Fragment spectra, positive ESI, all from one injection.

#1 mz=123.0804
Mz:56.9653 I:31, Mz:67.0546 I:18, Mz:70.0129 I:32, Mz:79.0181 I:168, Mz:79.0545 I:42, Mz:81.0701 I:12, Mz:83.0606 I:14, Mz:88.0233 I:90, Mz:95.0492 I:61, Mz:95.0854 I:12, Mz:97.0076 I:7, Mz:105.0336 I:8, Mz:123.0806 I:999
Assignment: Likely formula C8H10O ([M+H]+, ion C8H11O+). Retention time: 103 s.
Peak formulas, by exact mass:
123.0806 precursor
95.0854 C7H11+ loss of CO
95.0492 C6H7O+ loss of C2H4
81.0701 C6H9+ loss of C2H2O
79.0545 C6H7+ loss of C2H4O
79.0181 C5H3O+ loss of C3H8
67.0546 C5H7+ loss of C3H4O

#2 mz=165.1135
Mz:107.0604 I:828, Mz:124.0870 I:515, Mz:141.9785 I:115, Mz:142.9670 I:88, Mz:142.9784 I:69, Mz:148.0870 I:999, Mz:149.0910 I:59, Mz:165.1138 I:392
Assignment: Ion formula C8H13N4+; adduct and structure open. Retention time: 110 s.
Peak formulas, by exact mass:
165.1138 precursor
148.0870 C8H10N3+ loss of NH3
124.0870 C6H10N3+ loss of C2H3N
107.0604 C6H7N2+ loss of C2H6N2

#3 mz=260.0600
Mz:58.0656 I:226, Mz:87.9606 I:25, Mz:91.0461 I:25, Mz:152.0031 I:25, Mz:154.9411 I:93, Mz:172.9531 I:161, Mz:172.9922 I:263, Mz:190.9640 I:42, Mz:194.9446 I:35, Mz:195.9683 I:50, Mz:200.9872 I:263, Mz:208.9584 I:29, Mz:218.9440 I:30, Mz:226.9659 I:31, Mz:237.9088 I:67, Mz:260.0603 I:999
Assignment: Ion formula C12H16Cl2NO+; adduct and structure open. Retention time: 116 s.
Possible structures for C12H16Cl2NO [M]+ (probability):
C[N+](C)(C)Cc1ccc(C(=O)C(Cl)Cl)cc1 (in silico), p=11%
CC(C(=O)c1ccc(Cl)c(Cl)c1)[N+](C)(C)C (in silico), p=5%
something else, p=84%
Peak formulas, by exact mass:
260.0603 precursor
200.9872 C9H7Cl2O+ loss of C3H9N
172.9922 C8H7Cl2+ loss of C4H9NO
152.0031 C5H8Cl2N+
58.0656 C3H8N+

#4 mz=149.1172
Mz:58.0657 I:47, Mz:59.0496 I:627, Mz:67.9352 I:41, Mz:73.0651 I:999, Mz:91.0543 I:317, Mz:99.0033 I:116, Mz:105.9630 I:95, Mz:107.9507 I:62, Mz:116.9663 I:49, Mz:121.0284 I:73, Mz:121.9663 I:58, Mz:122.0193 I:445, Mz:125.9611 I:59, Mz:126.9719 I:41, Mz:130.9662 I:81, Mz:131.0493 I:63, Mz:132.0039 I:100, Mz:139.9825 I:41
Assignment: Likely formula C7H16O3 ([M+H]+, ion C7H17O3+). Retention time: 118 s.
Peak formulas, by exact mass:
73.0651 C4H9O+ loss of C3H8O2
59.0496 C3H7O+ loss of C4H10O2

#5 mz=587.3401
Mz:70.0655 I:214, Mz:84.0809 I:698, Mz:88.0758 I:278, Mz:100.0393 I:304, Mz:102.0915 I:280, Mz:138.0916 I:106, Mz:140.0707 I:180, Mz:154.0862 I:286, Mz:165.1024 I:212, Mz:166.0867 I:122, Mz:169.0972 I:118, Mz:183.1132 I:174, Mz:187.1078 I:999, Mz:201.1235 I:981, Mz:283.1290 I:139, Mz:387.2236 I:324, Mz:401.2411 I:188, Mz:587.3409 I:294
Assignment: C26H46N6O9, seen as [M+H]+. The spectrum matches desmethylenylnocardamine, C1(=O)CCC(=O)NCCCCCN(O)C(=O)CCC(=O)NCCCCCN(O)C(=O)CCC(=O)NCCCCN1O (MSI level 2). Retention time: 120 s.
Peak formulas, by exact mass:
587.3409 precursor
401.2411 C18H33N4O6+
387.2236 C17H31N4O6+
201.1235 C9H17N2O3+
187.1078 C8H15N2O3+
183.1132 C9H15N2O2+
169.0972 C8H13N2O2+
166.0867 C9H12NO2+
165.1024 C9H13N2O+
154.0862 C8H12NO2+
140.0707 C7H10NO2+
138.0916 C8H12NO+
102.0915 C5H12NO+
100.0393 C4H6NO2+
88.0758 C4H10NO+
84.0809 C5H10N+
70.0655 C4H8N+

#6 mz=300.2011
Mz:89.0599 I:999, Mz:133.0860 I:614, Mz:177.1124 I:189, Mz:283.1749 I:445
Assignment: Hexaethylene glycol, OCCOCCOCCOCCOCCOCCO; C12H26O7, [M+NH4]+. No standard was run. Retention time: 123 s.
Possible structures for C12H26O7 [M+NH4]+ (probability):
Hexaethylene glycol, OCCOCCOCCOCCOCCOCCO, p=94%
something else, p=6%
Peak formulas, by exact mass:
283.1749 C12H27O7+ loss of NH3
133.0860 C6H13O3+ from *CCOCCOCCO
89.0599 C4H9O2+ from *CCOCCO

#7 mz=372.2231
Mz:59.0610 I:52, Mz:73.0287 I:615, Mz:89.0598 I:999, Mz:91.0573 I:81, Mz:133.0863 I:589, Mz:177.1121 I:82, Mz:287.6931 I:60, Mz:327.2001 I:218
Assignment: Likely formula C15H30O9 ([M+NH4]+, ion C15H34NO9+). Class: Carboxylic acids and derivatives. Retention time: 124 s.
Possible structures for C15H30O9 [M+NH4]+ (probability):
O=COCCOCCOCCOCCOCCOCCOCCO (in silico), p=22%
O=C(O)CCOCCOCCOCCOCCOCCOCCO, p=5%
something else, p=73%
Peak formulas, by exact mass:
327.2001 C14H31O8+ loss of CH3NO
177.1121 C8H17O4+
133.0863 C6H13O3+
89.0598 C4H9O2+
73.0287 C3H5O2+

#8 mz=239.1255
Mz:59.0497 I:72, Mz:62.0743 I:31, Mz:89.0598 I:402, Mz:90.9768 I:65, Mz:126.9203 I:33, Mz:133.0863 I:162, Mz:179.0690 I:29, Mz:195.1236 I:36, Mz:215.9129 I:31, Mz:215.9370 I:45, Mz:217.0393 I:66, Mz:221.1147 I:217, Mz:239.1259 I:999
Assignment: Likely formula C11H20O4 ([M+Na]+, ion C11H20NaO4+). Retention time: 125 s.
Peak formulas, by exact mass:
239.1259 precursor
221.1147 C11H18NaO3+ loss of H2O
179.0690 C8H12NaO3+ loss of C3H8O
133.0863 C6H13O3+
89.0598 C4H9O2+
59.0497 C3H7O+

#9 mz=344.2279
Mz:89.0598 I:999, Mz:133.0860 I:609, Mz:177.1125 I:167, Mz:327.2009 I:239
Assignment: heptaethylene glycol, OCCOCCOCCOCCOCCOCCOCCO or a close isomer (C14H30O8, [M+NH4]+). Retention time: 128 s.
Possible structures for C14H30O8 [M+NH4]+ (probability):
heptaethylene glycol, OCCOCCOCCOCCOCCOCCOCCO, p=48%
something else, p=52%
Peak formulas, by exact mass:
327.2009 C14H31O8+ loss of NH3
177.1125 C8H17O4+
133.0860 C6H13O3+
89.0598 C4H9O2+

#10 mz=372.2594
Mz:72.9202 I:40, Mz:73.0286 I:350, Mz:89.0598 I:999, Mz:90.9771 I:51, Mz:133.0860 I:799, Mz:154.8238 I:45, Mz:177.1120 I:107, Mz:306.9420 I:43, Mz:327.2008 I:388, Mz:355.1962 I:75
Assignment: Likely formula C16H34O8 ([M+NH4]+, ion C16H38NO8+). Retention time: 129 s.
Possible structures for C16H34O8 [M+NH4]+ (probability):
CCOCCOCCOCCOCCOCCOCCOCCO, p=30%
something else, p=70%
Peak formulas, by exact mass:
327.2008 C14H31O8+ loss of C2H7N
177.1120 C8H17O4+
133.0860 C6H13O3+
89.0598 C4H9O2+
73.0286 C3H5O2+

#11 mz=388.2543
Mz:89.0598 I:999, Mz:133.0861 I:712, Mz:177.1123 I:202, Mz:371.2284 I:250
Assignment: Octaethylene glycol, OCCOCCOCCOCCOCCOCCOCCOCCO or a close isomer (C16H34O9, [M+NH4]+). Class: Organooxygen compounds. Retention time: 138 s.
Possible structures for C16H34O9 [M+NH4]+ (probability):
Octaethylene glycol, OCCOCCOCCOCCOCCOCCOCCOCCO, p=45%
something else, p=55%
Peak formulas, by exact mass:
371.2284 C16H35O9+ loss of NH3
177.1123 C8H17O4+
133.0861 C6H13O3+
89.0598 C4H9O2+

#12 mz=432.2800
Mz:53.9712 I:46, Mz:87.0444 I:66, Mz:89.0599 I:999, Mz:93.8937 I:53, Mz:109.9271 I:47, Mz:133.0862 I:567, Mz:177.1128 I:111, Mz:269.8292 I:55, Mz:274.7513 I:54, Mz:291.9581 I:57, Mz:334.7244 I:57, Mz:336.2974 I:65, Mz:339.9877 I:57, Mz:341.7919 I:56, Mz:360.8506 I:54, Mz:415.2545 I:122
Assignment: Nonaethylene glycol, OCCOCCOCCOCCOCCOCCOCCOCCOCCO or a close isomer (C18H38O10, [M+NH4]+). Retention time: 160 s.
Possible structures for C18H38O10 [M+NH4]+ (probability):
Nonaethylene glycol, OCCOCCOCCOCCOCCOCCOCCOCCOCCO, p=42%
something else, p=58%
Peak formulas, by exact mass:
415.2545 C18H39O10+ loss of NH3
177.1128 C8H17O4+
133.0862 C6H13O3+
89.0599 C4H9O2+
87.0444 C4H7O2+

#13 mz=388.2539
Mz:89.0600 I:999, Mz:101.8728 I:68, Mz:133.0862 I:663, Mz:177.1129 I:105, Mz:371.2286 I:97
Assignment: Octaethylene glycol, OCCOCCOCCOCCOCCOCCOCCOCCO; C16H34O9, [M+NH4]+. No standard was run. Retention time: 185 s.
Possible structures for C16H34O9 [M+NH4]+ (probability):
Octaethylene glycol, OCCOCCOCCOCCOCCOCCOCCOCCO, p=91%
something else, p=9%
Peak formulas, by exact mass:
371.2286 C16H35O9+ loss of NH3
177.1129 C8H17O4+ from *CCOCCOCCOCCO
133.0862 C6H13O3+ from *CCOCCOCCO
89.0600 C4H9O2+ from *CCOCCO

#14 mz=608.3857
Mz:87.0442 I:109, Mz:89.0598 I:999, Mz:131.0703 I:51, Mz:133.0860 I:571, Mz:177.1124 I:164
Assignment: Tentative: HO-PEG13-OH (C26H54O14, [M+NH4]+), OCCOCCOCCOCCOCCOCCOCCOCCOCCOCCOCCOCCOCCO, or a close isomer. Retention time: 187 s.
Peak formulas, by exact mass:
177.1124 C8H17O4+
133.0860 C6H13O3+
89.0598 C4H9O2+
87.0442 C4H7O2+

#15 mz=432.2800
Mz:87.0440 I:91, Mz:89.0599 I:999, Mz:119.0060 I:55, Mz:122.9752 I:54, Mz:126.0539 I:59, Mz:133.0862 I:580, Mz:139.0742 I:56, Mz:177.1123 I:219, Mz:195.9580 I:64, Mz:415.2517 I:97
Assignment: Nonaethylene glycol, OCCOCCOCCOCCOCCOCCOCCOCCOCCO or a close isomer (C18H38O10, [M+NH4]+). Class: Organooxygen compounds. Retention time: 193 s.
Possible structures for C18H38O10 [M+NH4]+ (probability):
Nonaethylene glycol, OCCOCCOCCOCCOCCOCCOCCOCCOCCO, p=43%
something else, p=57%
Peak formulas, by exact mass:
177.1123 C8H17O4+
133.0862 C6H13O3+
89.0599 C4H9O2+
87.0440 C4H7O2+

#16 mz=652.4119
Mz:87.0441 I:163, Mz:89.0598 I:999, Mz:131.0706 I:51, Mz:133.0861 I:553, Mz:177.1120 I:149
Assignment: Tentative: HO-PEG14-OH (C28H58O15, [M+NH4]+), OCCOCCOCCOCCOCCOCCOCCOCCOCCOCCOCCOCCOCCOCCO, or a close isomer. Retention time: 196 s.
Peak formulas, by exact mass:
177.1120 C8H17O4+
133.0861 C6H13O3+
131.0706 C6H11O3+
89.0598 C4H9O2+
87.0441 C4H7O2+

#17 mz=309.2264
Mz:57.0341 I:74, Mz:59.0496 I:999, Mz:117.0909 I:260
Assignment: Ion formula C15H33O6+; adduct and structure open. Class: Organooxygen compounds. Retention time: 212 s.
Peak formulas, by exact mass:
117.0909 C6H13O2+
59.0496 C3H7O+
57.0341 C3H5O+

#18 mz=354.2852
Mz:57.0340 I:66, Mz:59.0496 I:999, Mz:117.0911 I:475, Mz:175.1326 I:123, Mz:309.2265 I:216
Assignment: Likely formula C17H36O6 ([M+NH4]+, ion C17H40NO6+). Retention time: 226 s.
Possible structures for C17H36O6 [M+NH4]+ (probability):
CCOCC(C)OCC(C)OCC(C)OCC(C)OCC(C)O, p=46%
CCOC(C)COC(C)COC(C)COC(C)COC(C)CO, p=29%
something else, p=25%
Peak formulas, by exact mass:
309.2265 C15H33O6+ loss of C2H7N
175.1326 C9H19O3+
117.0911 C6H13O2+
59.0496 C3H7O+
57.0340 C3H5O+

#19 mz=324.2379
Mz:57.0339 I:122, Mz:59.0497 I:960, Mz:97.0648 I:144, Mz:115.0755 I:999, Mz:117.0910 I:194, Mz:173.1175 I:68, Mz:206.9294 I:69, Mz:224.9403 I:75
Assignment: Likely formula C15H30O6 ([M+NH4]+, ion C15H34NO6+). Retention time: 234 s.
Peak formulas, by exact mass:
173.1175 C9H17O3+
117.0910 C6H13O2+
115.0755 C6H11O2+
97.0648 C6H9O+
59.0497 C3H7O+
57.0339 C3H5O+

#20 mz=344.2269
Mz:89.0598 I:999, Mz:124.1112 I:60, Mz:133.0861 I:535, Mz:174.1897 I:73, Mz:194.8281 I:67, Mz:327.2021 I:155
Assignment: heptaethylene glycol, OCCOCCOCCOCCOCCOCCOCCO or a close isomer (C14H30O8, [M+NH4]+). Retention time: 253 s.
Possible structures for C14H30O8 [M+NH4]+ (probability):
heptaethylene glycol, OCCOCCOCCOCCOCCOCCOCCO, p=47%
something else, p=53%
Peak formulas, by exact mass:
327.2021 C14H31O8+ loss of NH3
133.0861 C6H13O3+
89.0598 C4H9O2+

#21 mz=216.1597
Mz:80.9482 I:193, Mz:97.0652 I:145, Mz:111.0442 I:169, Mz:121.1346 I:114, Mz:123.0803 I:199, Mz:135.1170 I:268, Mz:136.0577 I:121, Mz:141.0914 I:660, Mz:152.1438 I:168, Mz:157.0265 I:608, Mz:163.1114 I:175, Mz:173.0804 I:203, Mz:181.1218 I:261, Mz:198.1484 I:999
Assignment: Ion formula C11H22NO3+; adduct and structure open. Retention time: 270 s.
Peak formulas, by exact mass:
198.1484 C11H20NO2+ loss of H2O
181.1218 C11H17O2+ loss of H2O + NH3
163.1114 C11H15O+ loss of 2 H2O + NH3
152.1438 C10H18N+ loss of CH2O2 + H2O
141.0914 C8H13O2+ loss of C3H9NO
135.1170 C10H15+ loss of CH7NO3
123.0803 C8H11O+ loss of C3H11NO2
111.0442 C6H7O2+
97.0652 C6H9O+

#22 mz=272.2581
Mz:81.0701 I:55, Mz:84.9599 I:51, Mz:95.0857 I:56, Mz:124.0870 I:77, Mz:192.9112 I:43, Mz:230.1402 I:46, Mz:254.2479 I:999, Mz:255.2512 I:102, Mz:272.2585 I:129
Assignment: Likely formula C16H33NO2 ([M+H]+, ion C16H34NO2+). Retention time: 270 s.
Peak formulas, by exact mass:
272.2585 precursor
254.2479 C16H32NO+ loss of H2O
95.0857 C7H11+
81.0701 C6H9+

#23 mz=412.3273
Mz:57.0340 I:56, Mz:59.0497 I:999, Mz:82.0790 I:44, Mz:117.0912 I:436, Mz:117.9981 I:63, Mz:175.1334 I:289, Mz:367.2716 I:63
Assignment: Likely formula C20H42O7 ([M+NH4]+, ion C20H46NO7+). Retention time: 293 s.
Possible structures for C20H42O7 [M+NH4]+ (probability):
CCOC(C)COC(C)COC(C)COC(C)COC(C)COC(C)CO, p=24%
CCOCC(C)OCC(C)OCC(C)OCC(C)OCC(C)OCC(C)O, p=20%
something else, p=56%
Peak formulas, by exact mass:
175.1334 C9H19O3+
117.0912 C6H13O2+
59.0497 C3H7O+
57.0340 C3H5O+

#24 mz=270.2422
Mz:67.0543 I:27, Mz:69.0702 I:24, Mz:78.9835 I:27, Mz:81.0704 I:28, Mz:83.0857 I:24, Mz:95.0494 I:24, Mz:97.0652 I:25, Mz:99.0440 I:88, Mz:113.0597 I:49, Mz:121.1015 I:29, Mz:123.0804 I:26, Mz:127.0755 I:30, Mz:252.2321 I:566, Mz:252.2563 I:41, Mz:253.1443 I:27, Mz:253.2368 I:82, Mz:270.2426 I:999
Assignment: Ion formula C16H32NO2+; adduct and structure open. Retention time: 294 s.
Peak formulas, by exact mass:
270.2426 precursor
252.2321 C16H30NO+ loss of H2O
127.0755 C7H11O2+
123.0804 C8H11O+
121.1015 C9H13+
113.0597 C6H9O2+
99.0440 C5H7O2+
97.0652 C6H9O+
95.0494 C6H7O+
83.0857 C6H11+
81.0704 C6H9+
69.0702 C5H9+
67.0543 C5H7+

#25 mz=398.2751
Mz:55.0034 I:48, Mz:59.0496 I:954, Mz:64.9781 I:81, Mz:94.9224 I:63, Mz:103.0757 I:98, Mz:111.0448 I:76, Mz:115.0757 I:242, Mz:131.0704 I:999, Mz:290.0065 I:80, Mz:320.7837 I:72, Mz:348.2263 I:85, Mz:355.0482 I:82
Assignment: Likely formula C18H36O8 ([M+NH4]+, ion C18H40NO8+). Retention time: 298 s.
Possible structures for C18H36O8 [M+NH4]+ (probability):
CC(O)COC(C)COC(C)COC(C)COC(C)COC(C)C(=O)O (in silico), p=20%
CC(O)COC(C)COC(C)COC(C)C(=O)OC(C)COC(C)CO, p=3%
something else, p=77%
Peak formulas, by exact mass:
131.0704 C6H11O3+
115.0757 C6H11O2+
111.0448 C6H7O2+
103.0757 C5H11O2+
59.0496 C3H7O+

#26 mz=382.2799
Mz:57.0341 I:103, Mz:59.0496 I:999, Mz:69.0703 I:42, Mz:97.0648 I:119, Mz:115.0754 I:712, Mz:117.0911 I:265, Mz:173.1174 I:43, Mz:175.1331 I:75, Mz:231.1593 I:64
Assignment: Likely formula C18H36O7 ([M+NH4]+, ion C18H40NO7+). Retention time: 300 s.
Peak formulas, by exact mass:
175.1331 C9H19O3+
173.1174 C9H17O3+
117.0911 C6H13O2+
115.0754 C6H11O2+
97.0648 C6H9O+
69.0703 C5H9+
59.0496 C3H7O+
57.0341 C3H5O+

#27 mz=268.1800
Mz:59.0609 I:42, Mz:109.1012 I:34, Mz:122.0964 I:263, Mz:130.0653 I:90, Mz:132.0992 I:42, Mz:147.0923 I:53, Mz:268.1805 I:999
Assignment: Likely formula C17H21N3 ([M+H]+, ion C17H22N3+). Retention time: 319 s.
Peak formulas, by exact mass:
268.1805 precursor
147.0923 C9H11N2+
130.0653 C9H8N+
122.0964 C8H12N+
109.1012 C8H13+
59.0609 C2H7N2+

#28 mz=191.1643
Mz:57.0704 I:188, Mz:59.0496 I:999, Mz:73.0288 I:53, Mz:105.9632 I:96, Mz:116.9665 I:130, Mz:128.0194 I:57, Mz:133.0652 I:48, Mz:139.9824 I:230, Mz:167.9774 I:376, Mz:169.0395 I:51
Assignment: Likely formula C10H22O3 ([M+H]+, ion C10H23O3+). Retention time: 328 s.
Possible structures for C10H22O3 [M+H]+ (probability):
1-(1-butoxypropan-2-yloxy)propan-2-ol, CCCCOCC(C)OCC(C)O, p=21%
3-(3-butoxypropoxy)propan-1-ol, CCCCOCCCOCCCO (in silico), p=5%
2-(2-butoxypropoxy)propan-1-ol, CCCCOC(C)COC(C)CO, p=4%
something else, p=70%
Peak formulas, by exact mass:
73.0288 C3H5O2+
59.0496 C3H7O+
57.0704 C4H9+

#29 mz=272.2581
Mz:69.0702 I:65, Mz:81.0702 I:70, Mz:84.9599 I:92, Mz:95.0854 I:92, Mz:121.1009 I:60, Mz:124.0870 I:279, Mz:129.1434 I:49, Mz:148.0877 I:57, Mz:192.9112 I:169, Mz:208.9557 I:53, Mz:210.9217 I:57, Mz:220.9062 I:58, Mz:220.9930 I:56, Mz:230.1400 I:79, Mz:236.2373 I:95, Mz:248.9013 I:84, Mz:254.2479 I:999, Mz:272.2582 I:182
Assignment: Ion formula C16H34NO2+; adduct and structure open. Retention time: 333 s.
Peak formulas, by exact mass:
272.2582 precursor
254.2479 C16H32NO+ loss of H2O
236.2373 C16H30N+ loss of 2 H2O
121.1009 C9H13+
95.0854 C7H11+
81.0702 C6H9+
69.0702 C5H9+

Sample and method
MS platform: Q-Exactive plus
Run type: blank
Title: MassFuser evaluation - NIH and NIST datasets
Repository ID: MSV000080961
